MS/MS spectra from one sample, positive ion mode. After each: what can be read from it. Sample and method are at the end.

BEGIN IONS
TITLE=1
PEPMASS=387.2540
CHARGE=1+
105.068 10 C8H9+
119.083 5
121.065 5 C8H9O+
293.192 4 C21H25O+
333.222 17 C24H29O+
334.225 5
341.246 7 C23H33O2+
351.231 68 C24H31O2+
352.235 20
353.243 7
369.243 100 C24H33O3+
370.246 27
371.255 7
387.252 15 C24H35O4+ precursor
END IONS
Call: Composition C24H35O4+; not identified further. Possibly formed in the source. Estimated probability 0.99. Retention 911 s.

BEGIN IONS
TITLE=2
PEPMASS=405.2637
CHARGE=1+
105.067 6
119.082 6
270.147 4
305.219 6
323.235 18 C23H31O+
324.241 5
333.221 7 C24H29O+
351.233 38 C24H31O2+
352.233 11
353.245 7
369.242 100 C24H33O3+
370.246 27
387.250 18 C24H35O4+
388.257 4
END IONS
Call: Level 3: C24H36O5 | [M+H]+ | 3a-7,12-diketo-cholanic-acid or isomer | CC(CCC(=O)O)C1CCC2C3C(=O)CC4CC(O)CCC4(C)C3CC(=O)C12C The isomer CC(CCC(=O)O)C1CCC2C3C(=O)C(=O)C4CC(O)CCC4(C)C3CCC12C fits about as well. Class: Lipids and lipid-like molecules / Steroids and steroid derivatives. Retention 917 s.

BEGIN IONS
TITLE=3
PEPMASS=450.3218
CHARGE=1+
105.069 5 C8H9+
107.085 5 C8H11+
109.099 2
119.082 4
304.190 3
318.205 3
321.256 8 C24H33+
339.267 24 C24H35O+
340.268 6
414.300 100 C26H40NO3+
415.303 25
416.301 5
432.308 5 C26H42NO4+
END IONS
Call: Composition C26H44NO5+; not identified further. Class: Steroids and steroid derivatives. Estimated probability 1.00. Retention 919 s.

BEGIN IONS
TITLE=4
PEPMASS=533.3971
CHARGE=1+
100.070 2
102.089 19 C5H12NO+
105.069 2 C8H9+
279.160 9
309.196 2
491.383 6 C29H51N2O4+
499.389 40
500.393 10
513.362 2
515.384 11 C31H51N2O4+
516.382 5
517.396 14
518.396 3
533.392 100 C31H53N2O5+ precursor
END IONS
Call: Formula only (level 4): C31H52N2O5, [M+H]+. Retention 971 s.

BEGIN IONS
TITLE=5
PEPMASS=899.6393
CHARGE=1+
321.257 10 C24H33+
322.256 9 C16H36NO5+
339.267 18 C24H35O+
340.273 19
414.299 78 C26H40NO3+
415.303 100 C23H43O6+
416.305 47
432.308 61 C26H42NO4+
433.312 76
434.314 40
450.321 55 C26H44NO5+
451.327 77
452.327 42 C33H42N+
453.329 11
END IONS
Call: Composition C52H87N2O10+; not identified further. Class: Steroids and steroid derivatives. Estimated probability 1.00. Retention 1008 s.

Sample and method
Organism: Streptomyces
Mass spectrometer: micrOTOF-Q II
Preparation in this study: Cultivation in A1 liquid medium, ethyl acetate extraction, LC-MS on micrOTOF-Q II.
Method: micrOTOF-Q II
Material: bacterial culture extract
Strain: BRB-033
Medium: A1 liquid medium
Extract: ethyl acetate
Project: Marine Bacteria from Sao / Brazil
Keywords: Marine, Bacteria
